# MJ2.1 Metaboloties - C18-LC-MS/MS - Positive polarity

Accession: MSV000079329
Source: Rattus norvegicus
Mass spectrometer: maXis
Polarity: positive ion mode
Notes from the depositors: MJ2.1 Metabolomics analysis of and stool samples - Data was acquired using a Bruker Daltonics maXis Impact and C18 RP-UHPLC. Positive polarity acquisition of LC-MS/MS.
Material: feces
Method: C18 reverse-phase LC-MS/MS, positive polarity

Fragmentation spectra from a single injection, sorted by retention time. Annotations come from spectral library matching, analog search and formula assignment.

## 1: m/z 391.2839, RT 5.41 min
95.0854 7 C7H11+
107.0853 7 C8H11+
109.1012 9 C8H13+
145.1012 43 C11H13+
147.1168 9 C11H15+
149.1326 17 C11H17+
159.1167 7 C12H15+
199.1480 12 C15H19+
201.1637 10 C15H21+
213.1637 9 C16H21+
215.1796 10 C16H23+
309.2569 100 C23H33+ loss of CH6O4
310.2605 11
319.2410 9 C24H31+ loss of H8O4
337.2518 24 C24H33O+ loss of 3 H2O
355.2634 65 C24H35O2+ loss of 2 H2O
356.2667 9
373.2738 30 C24H37O3+ loss of H2O
Call: [M+H]+ of 12-Ketolithocholic acid (C24H38O4); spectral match. CC(CCC(=O)O)C1CCC2C3CCC4CC(O)CCC4(C)C3CC(=O)C12C. (Lipids and lipid-like molecules / Steroids and steroid derivatives)

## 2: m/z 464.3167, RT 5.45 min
75.0265 100 C3H7S+
81.0699 7 C6H9+
92.0528 30 C3H10NS+
95.0855 7 C7H11+
107.0856 4 C8H11+
109.1010 5 C8H13+
119.0856 5 C9H11+
133.1011 3 C10H13+
145.1010 5 C11H13+
149.0961 20
159.1169 8 C12H15+
189.1273 10
337.2527 4 C24H33O+
393.2781 5
398.3059 7
416.3169 6
446.3075 27 C27H44NO2S+ loss of H2O
464.3183 13 C27H46NO3S+ precursor
Call: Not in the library, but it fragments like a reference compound (CSCCNC1CCC2(C)C(C1)CC(O)C1C2CC(O)C2(C)C(C(C)CCC(=O)O)CCC12) offset by -18.0106 = -H2O. That gives C27H46NO3S+. The scaffold is a hypothesis.

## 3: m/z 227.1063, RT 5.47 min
84.9597 13
91.0543 17 C7H7+
105.0698 5 C8H9+
109.1010 5
117.0698 31 C9H9+
121.0648 14 C8H9O+
123.0441 5 C7H7O2+
129.0698 5 C10H9+ loss of C5H6O2
131.0852 6 C10H11+ loss of C5H4O2
135.0442 6 C8H7O2+ loss of C7H8
143.0852 8 C11H11+ loss of C4H4O2
143.9969 5
149.0598 29 C9H9O2+ loss of C6H6
162.0073 16
167.0852 7 C13H11+ loss of C2H4O2
195.0803 5 C14H11O+ loss of CH4O
212.0819 7
227.1068 100 C15H15O2+ precursor
Call: Ion formula C15H15O2+; adduct and structure open. Confidence 0.92.

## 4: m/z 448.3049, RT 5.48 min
75.0265 9
95.0853 7 C7H11+
107.0855 7 C8H11+
133.1011 5 C10H13+
145.1006 10 C11H13+
147.1168 24 C11H15+
159.1169 5 C12H15+
161.1328 5 C12H17+
307.2415 8 C23H31+
325.2522 68 C23H33O+
326.2553 6
335.2368 10 C24H31O+
353.2474 23 C24H33O2+ loss of C2H9NO3
371.2581 100 C24H35O3+ loss of C2H7NO2
372.2621 10
389.2680 13 C24H37O4+ loss of C2H5NO
429.2989 8
430.3077 6
Call: Likely formula C26H38O5 ([M+NH4]+, ion C26H42NO5+). Likely class: Steroids and steroid derivatives. Confidence 0.86.

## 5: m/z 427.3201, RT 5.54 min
81.0701 29 C6H9+
83.0853 11 C6H11+
93.0699 12 C7H9+
95.0854 39 C7H11+
105.0700 11 C8H9+
107.0853 14 C8H11+
109.1010 39 C8H13+
119.0858 13 C9H11+
121.1014 13 C9H13+
135.1168 12 C10H15+
145.1009 11 C11H13+
147.1170 12 C11H15+
149.0962 100 C10H13O+
161.1319 15 C12H17+
185.1313 12
189.1277 35 C13H17O+
409.3087 15 C28H41O2+ loss of H2O
427.3221 44 C28H43O3+ precursor
Call: Ion formula C28H43O3+; adduct and structure open. Confidence 1.00.

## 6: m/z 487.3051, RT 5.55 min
81.0701 9 C6H9+
95.0857 8 C7H11+
107.0855 8 C8H11+
109.1012 7 C8H13+
119.0857 8 C9H11+
121.1012 9 C9H13+
135.1165 8 C10H15+
147.1167 7 C11H15+
159.1172 11 C12H15+
173.1327 6 C13H17+
177.1271 6 C12H17O+
193.0858 32 C11H13O3+
205.0860 34 C12H13O3+
377.2473 7 C26H33O2+
433.2713 8
451.2825 21 C29H39O4+ loss of 2 H2O
469.2937 100 C29H41O5+ loss of H2O
470.2975 16
Call: Ion formula C29H43O6+; adduct and structure open. Confidence 0.99.

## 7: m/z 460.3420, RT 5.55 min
81.0701 8 C6H9+
88.0758 3
93.0699 5 C7H9+
95.0857 8 C7H11+
107.0855 7 C8H11+
109.1010 8 C8H13+
119.0852 10 C9H11+
121.1010 7 C9H13+
123.1164 4
133.1012 4 C10H13+
135.1170 5 C10H15+
149.0960 62 C10H13O+
150.0996 12
166.1225 5 C10H16NO+
425.3057 6 C28H41O3+ loss of H2O + NH3
442.3316 100 C28H44NO3+ loss of H2O
443.3345 11
460.3414 16 C28H46NO4+ precursor
Call: Ion formula C28H46NO4+; adduct and structure open. Confidence 0.99.

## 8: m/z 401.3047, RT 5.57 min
81.0701 11 C6H9+
95.0856 22 C7H11+
107.0855 12 C8H11+
109.1012 19 C8H13+
119.0855 12 C9H11+
121.1012 9 C9H13+
145.1013 23 C11H13+
147.1169 8 C11H15+
159.1164 10 C12H15+
161.1317 9 C12H17+
165.0912 11 C10H13O2+
171.1165 8 C13H15+
213.1637 19 C16H21+
237.1479 10 C14H21O3+
241.1959 8 C18H25+
383.2930 100 C26H39O2+ loss of H2O
384.2985 9
401.3040 10 C26H41O3+ precursor
Call: Ion formula C26H41O3+; adduct and structure open. Likely class: Steroids and steroid derivatives. Confidence 1.00.

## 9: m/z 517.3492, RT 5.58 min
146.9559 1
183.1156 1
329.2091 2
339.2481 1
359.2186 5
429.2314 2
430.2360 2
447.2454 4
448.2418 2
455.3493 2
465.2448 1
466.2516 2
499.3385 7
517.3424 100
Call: No annotation.

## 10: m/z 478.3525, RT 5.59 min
95.0855 31 C7H11+
109.1012 31 C8H13+
121.1011 12 C9H13+
145.1012 18 C11H13+
149.0959 26 C10H13O+
169.1009 20 C13H13+
251.1791 25 C19H23+
269.1889 23
285.1846 31
287.2004 34 C19H27O2+
303.1945 11 C19H27O3+
361.2896 16 C27H37+
389.2855 33 C28H37O+ loss of H11NO4
407.2941 98 C28H39O2+ loss of H9NO3
408.3009 19 C28H40O2+•
425.3059 100 C28H41O3+ loss of 2 H2O + NH3
441.3433 15
442.3393 16
Call: Likely formula C28H44O5 ([M+NH4]+, ion C28H48NO5+). Likely class: Steroids and steroid derivatives. Confidence 0.96.

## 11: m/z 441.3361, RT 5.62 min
81.0701 25 C6H9+
93.0697 18 C7H9+
95.0856 33 C7H11+
105.0701 11 C8H9+
107.0855 18 C8H11+
109.1013 34 C8H13+
119.0854 22 C9H11+
121.1012 20 C9H13+
129.0909 22 C7H13O2+
145.1014 11 C11H13+
147.1168 27 C11H15+
149.0961 48 C10H13O+
159.1167 33 C12H15+
161.1329 11 C12H17+
173.1327 19 C13H17+
213.1643 19 C16H21+
255.2108 21 C19H27+
441.3388 100 C29H45O3+ precursor
Call: Ion formula C29H45O3+; adduct and structure open. Likely class: Prenol lipids. Confidence 1.00.

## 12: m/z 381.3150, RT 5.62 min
81.0702 8 C6H9+
95.0856 12 C7H11+
119.0860 11 C9H11+
143.0860 13 C11H11+
145.1011 43 C11H13+
159.1166 11 C12H15+
169.1013 76 C13H13+
183.1173 15 C14H15+
195.1159 11 C15H15+
197.1325 11 C15H17+
209.1315 9 C16H17+
225.1640 36 C17H21+
251.1791 92 C19H23+
269.1553 11
281.2262 12 C21H29+
299.2359 34 C21H31O+ loss of C6H10
363.3049 15 C27H39+ loss of H2O
381.3156 100 C27H41O+ precursor
Call: Ion formula C27H41O+; adduct and structure open. Confidence 0.99.

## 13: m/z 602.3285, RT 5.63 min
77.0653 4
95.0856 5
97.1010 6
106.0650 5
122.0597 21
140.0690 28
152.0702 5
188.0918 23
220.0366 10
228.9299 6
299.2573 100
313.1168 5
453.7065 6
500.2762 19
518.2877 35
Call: Not annotated.

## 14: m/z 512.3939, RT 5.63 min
95.0856 7 C7H11+
107.0853 6 C8H11+
123.1168 5 C9H15+
129.0911 6
133.1011 5 C10H13+
145.1013 6 C11H13+
147.1169 6 C11H15+
159.1171 6 C12H15+
173.1327 5 C13H17+
213.1636 8 C16H21+
227.1795 6 C17H23+
241.1954 5 C18H25+
253.1956 8 C19H25+
255.2102 9 C19H27+
395.3306 6
441.3365 100 C29H45O3+ loss of H9NO3
442.3398 13
459.3477 36 C29H47O4+ loss of 2 H2O + NH3
Call: Level 3: related to the [M+NH4]+ ion of trihydroxycholestanoic acid, CC(CCCC(C)C1CCC2C3C(O)CC4CC(O)CCC4(C)C3CC(O)C12C)C(=O)O, with +C2H4O (+44.0262 Da). Formula C29H50O6, [M+NH4]+. The link is tentative.

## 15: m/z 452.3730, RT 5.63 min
69.0701 12 C5H9+
81.0700 24 C6H9+
93.0701 11 C7H9+
95.0855 33 C7H11+
97.1012 10 C7H13+
109.1012 25 C8H13+
121.1013 11 C9H13+
123.1170 20 C9H15+
135.1167 9 C10H15+
145.1010 21 C11H13+
169.1007 20 C13H13+
225.1647 10 C17H21+
251.1793 23
311.2586 56 C19H35O3+
381.3151 100 C27H41O+ loss of H9NO3
399.3242 47 C27H43O2+ loss of 2 H2O + NH3
400.3286 11
417.3362 28 C27H45O3+ loss of H2O + NH3
Call: Ion formula C27H50NO4+; adduct and structure open. Likely class: Steroids and steroid derivatives. Confidence 0.97.

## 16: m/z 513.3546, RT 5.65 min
81.0700 2 C6H9+
121.0110 1
129.0357 1
145.1009 2 C11H13+
213.1644 2 C16H21+
329.2461 2
345.2431 6 C22H33O3+
361.2362 7
429.2989 2
441.3383 15 C29H45O3+ loss of CH5NaO2
442.3380 15
449.2568 2
459.3531 5
460.3536 5
495.3426 2 C30H48NaO4+ loss of H2O
513.3574 100 C30H50NaO5+ precursor
Call: Likely formula C30H50O5 ([M+Na]+, ion C30H50NaO5+). Confidence 0.91.
Chance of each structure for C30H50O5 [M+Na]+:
0.13 Cycloastragenol, CC(C)(O)C1CCC(C)(C2C(O)CC3(C)C4CC(O)C5C(C)(C)C(O)CCC56CC46CCC23C)O1
0.09 CC(C)=CCCC(C)=CC(O)CC(C)=CCCC1(CO)C(CCCO)C(=C(C)C=O)CCC1(C)O
0.78 none of these

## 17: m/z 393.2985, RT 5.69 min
81.0700 16 C6H9+
95.0855 16 C7H11+
107.0856 14 C8H11+
109.1010 10 C8H13+
121.1012 13 C9H13+
133.1012 8 C10H13+
135.1169 18 C10H15+
147.1169 12 C11H15+
149.1326 14 C11H17+
161.1325 11 C12H17+
175.1478 10 C13H19+
195.1378 8 C12H19O2+
215.1797 17 C16H23+
247.1686 12 C16H23O2+
321.2581 9 C24H33+ loss of H8O4
339.2686 9 C24H35O+ loss of 3 H2O
357.2790 100 C24H37O2+ loss of 2 H2O
358.2828 32
Call: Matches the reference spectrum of ChenoDeoxyCholic acid. Formula C24H40O4, ion [M+H]+, structure C12(C)CCC(O)CC1CC(O)C1C2CCC2(C)C(C(C)CCC(=O)O)CCC12. Ambiguous: Deoxycholic acid (CC(CCC(=O)O)C1CCC2C3CCC4CC(O)CCC4(C)C3CC(O)C12C) fits too. Class: Steroids and steroid derivatives.

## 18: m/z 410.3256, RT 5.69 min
81.0700 6 C6H9+
95.0855 6 C7H11+
109.1011 5 C8H13+
121.1011 5 C9H13+
135.1167 7 C10H15+
147.1168 6 C11H15+
149.1325 6 C11H17+
161.1325 6 C12H17+
175.1480 6 C13H19+
195.1379 6 C12H19O2+
215.1795 10 C16H23+
221.1535 7 C14H21O2+
243.2105 5
247.1690 6
321.2572 6 C24H33+ loss of H11NO4
339.2682 12 C24H35O+ loss of H9NO3
357.2789 100 C24H37O2+ loss of 2 H2O + NH3
358.2823 11
Call: [M+NH4]+ of C24H40O4: ChenoDeoxyCholic acid, CC(CCC(=O)O)C1CCC2C3C(O)CC4CC(O)CCC4(C)C3CCC12C, or an isomer much like it. Likely class: Steroids and steroid derivatives. Confidence 0.91.
Chance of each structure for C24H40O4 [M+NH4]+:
0.30 Deoxycholic acid, CC(CCC(=O)O)C1CCC2C3CCC4CC(O)CCC4(C)C3CC(O)C12C
0.11 ChenoDeoxyCholic acid, CC(CCC(=O)O)C1CCC2C3C(O)CC4CC(O)CCC4(C)C3CCC12C
0.09 Hyodeoxycholic acid, CC(CCC(=O)O)C1CCC2C3CC(O)C4CC(O)CCC4(C)C3CCC12C
0.05 11beta,12beta-Dihydroxy-5beta-cholan-24-oic Acid, CC(CCC(=O)O)C1CCC2C3CCC4CCCCC4(C)C3C(O)C(O)C12C
0.05 CC(CCC(=O)O)C1CCC2C3CCC4CC(O)CCC4(C)C3C(O)CC12C
0.40 none of these

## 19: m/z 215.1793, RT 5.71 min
79.0544 1 C6H7+
81.0700 6 C6H9+
93.0698 5 C7H9+
95.0855 9 C7H11+
105.0700 9 C8H9+
107.0855 9 C8H11+
109.1013 4 C8H13+
119.0854 11 C9H11+ loss of C7H12
121.1012 8 C9H13+ loss of C7H10
131.0858 5 C10H11+ loss of C6H12
133.1011 10 C10H13+ loss of C6H10
135.1166 3 C10H15+ loss of C6H8
145.1012 10 C11H13+ loss of C5H10
147.1166 3 C11H15+ loss of C5H8
159.1169 14 C12H15+ loss of C4H8
173.1326 8 C13H17+ loss of C3H6
187.1483 3 C14H19+ loss of C2H4
215.1796 100 C16H23+ precursor
Call: Ion formula C16H23+; adduct and structure open. Confidence 1.00.

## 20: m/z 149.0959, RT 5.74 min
67.9352 1
79.0542 2 C6H7+ loss of C4H6O
91.0542 2 C7H7+ loss of C3H6O
93.0699 11 C7H9+ loss of C3H4O
105.0334 3 C7H5O+ loss of C3H8
105.0698 5 C8H9+ loss of C2H4O
119.0857 1 C9H11+ loss of CH2O
121.1011 15 C9H13+ loss of CO
122.0192 2
123.0804 1 C8H11O+ loss of C2H2
149.0961 100 C10H13O+ precursor
Call: Ion formula C10H13O+; adduct and structure open. Confidence 1.00.

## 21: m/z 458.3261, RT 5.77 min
81.0702 2 C6H9+
93.0698 2 C7H9+
95.0855 4 C7H11+
105.0700 2 C8H9+
107.0853 4 C8H11+
109.1014 5 C8H13+
119.0851 2 C9H11+
121.1010 3 C9H13+
133.1009 2 C10H13+
135.1166 2 C10H15+
147.1166 3 C11H15+
149.0958 6 C10H13O+
159.1172 3 C12H15+
161.1324 3 C12H17+
422.3042 2 C28H40NO2+ loss of 2 H2O
440.3155 36 C28H42NO3+ loss of H2O
441.3231 7 C28H43NO3+•
458.3262 100 C28H44NO4+ precursor
Call: Ion formula C28H44NO4+; adduct and structure open. Confidence 0.99.

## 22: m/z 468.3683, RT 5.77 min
93.0700 3 C7H9+
95.0853 4 C7H11+
105.0698 3 C8H9+
107.0857 6 C8H11+
109.1013 4 C8H13+
121.1013 5 C9H13+
135.1170 3 C10H15+
145.1014 5 C11H13+
159.1169 6 C12H15+
161.1327 5 C12H17+
173.1313 3
213.1625 3
215.1827 3
227.1798 3 C17H23+
287.1970 3
397.3105 100 C27H41O2+ loss of H9NO3
398.3132 10
415.3220 36 C27H43O3+ loss of 2 H2O + NH3
Call: Level 2: trihydroxycholestanoic acid | C27H46O5 | [M+NH4]+ | CC(CCCC(C)C1CCC2C3C(O)CC4CC(O)CCC4(C)C3CC(O)C12C)C(=O)O No standard was run, so an isomer is possible. Compound class: Lipids and lipid-like molecules > Steroids and steroid derivatives.

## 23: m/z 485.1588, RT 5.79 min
107.0491 43 C7H7O+
121.0647 17 C8H9O+
165.0184 24 C8H5O4+
177.0179 22 C9H5O4+
183.0286 27 C8H7O5+
195.0287 100 C9H7O5+
253.0497 12 C15H9O4+
271.0593 46 C15H11O5+
273.0752 22 C15H13O5+
285.0752 51 C16H13O5+
289.0701 22 C15H13O6+
297.0751 89 C17H13O5+
379.1176 58 C22H19O6+
380.1209 8
391.1177 88 C23H19O6+ loss of C6H6O
392.1205 10
445.2032 6
467.3197 13
Call: Likely formula C29H24O7 ([M+H]+, ion C29H25O7+). Likely class: Diarylheptanoids. Confidence 1.00.

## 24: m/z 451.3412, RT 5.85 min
81.0701 29 C6H9+
95.0854 33 C7H11+
109.1014 22 C8H13+
119.0855 21 C9H11+
121.1014 14 C9H13+
133.1012 13 C10H13+
145.1012 21 C11H13+
147.1170 14 C11H15+
175.1480 81 C13H19+
185.1324 13 C14H17+
187.1482 35 C14H19+
213.1636 22 C16H21+
221.1534 20 C14H21O2+
371.3322 21 C26H43O+ loss of CH4O4
379.3002 14 C27H39O+ loss of H8O4
397.3121 54
398.3133 23
415.3204 100 C27H43O3+ loss of 2 H2O
Call: Ion formula C27H47O5+; adduct and structure open. Confidence 0.99.

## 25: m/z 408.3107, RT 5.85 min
62.9830 5
67.0545 5 C5H7+
81.0700 9 C6H9+
84.0809 21
94.0322 5
97.9090 6
105.0697 5 C8H9+
109.1012 32 C8H13+
121.1012 9 C9H13+
149.0963 20 C10H13O+
215.1797 5 C16H23+
227.1402 6
309.2539 6
337.2514 55 C24H33O+ loss of H9NO3
355.2627 100 C24H35O2+ loss of 2 H2O + NH3
356.2675 10
373.2739 34 C24H37O3+ loss of H2O + NH3
Call: Ion formula C24H42NO4+; adduct and structure open. Likely class: Steroids and steroid derivatives. Confidence 1.00.

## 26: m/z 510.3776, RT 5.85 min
69.0703 3
80.8748 4
95.0855 9 C7H11+
105.0696 4
107.0853 4
109.1011 4 C8H13+
121.1012 5 C9H13+
123.1168 4
145.1016 6 C11H13+
147.1167 17 C11H15+
213.1631 4 C16H21+
234.8326 5
314.0927 4
343.0845 4
439.3208 100 C29H43O3+ loss of H9NO3
440.3238 8
457.3304 20 C29H45O4+ loss of 2 H2O + NH3
460.4972 5
Call: Likely formula C29H48O6 ([M+NH4]+, ion C29H52NO6+). Likely class: Steroids and steroid derivatives. Confidence 0.99.

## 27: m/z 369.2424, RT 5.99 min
81.0703 6 C6H9+
93.0699 6 C7H9+
95.0854 10 C7H11+
107.0854 10 C8H11+
109.1012 5 C8H13+
121.1010 6 C9H13+
131.0994 3
145.1016 6 C11H13+
147.1167 4
149.1326 3
155.0857 5 C12H11+
161.1328 3
163.1481 3
173.0961 100 C12H13O+
187.1112 3
227.1446 3
333.2205 4
369.2427 52 C24H33O3+ precursor
Call: Best ion formula, uncertain: C24H33O3+. Confidence 0.60.

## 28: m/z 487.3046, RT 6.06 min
81.0700 13 C6H9+
95.0855 13 C7H11+
107.0855 21 C8H11+
109.1012 10 C8H13+
121.1012 13 C9H13+
133.1012 14 C10H13+
147.1169 12 C11H15+
159.1169 15 C12H15+
161.1323 18 C12H17+
205.0862 11 C12H13O3+
225.1642 10 C17H21+
261.1845 10 C17H25O2+
303.2323 22 C20H31O2+
355.2636 18 C24H35O2+
433.2739 17 C29H37O3+ loss of 3 H2O
451.2835 47 C29H39O4+ loss of 2 H2O
469.2941 100 C29H41O5+ loss of H2O
470.2962 14
Call: Ion formula C29H43O6+; adduct and structure open. Likely class: Steroids and steroid derivatives. Confidence 0.98.

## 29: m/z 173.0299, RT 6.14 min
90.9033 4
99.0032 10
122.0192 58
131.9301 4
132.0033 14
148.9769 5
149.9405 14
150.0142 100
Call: Unassigned.
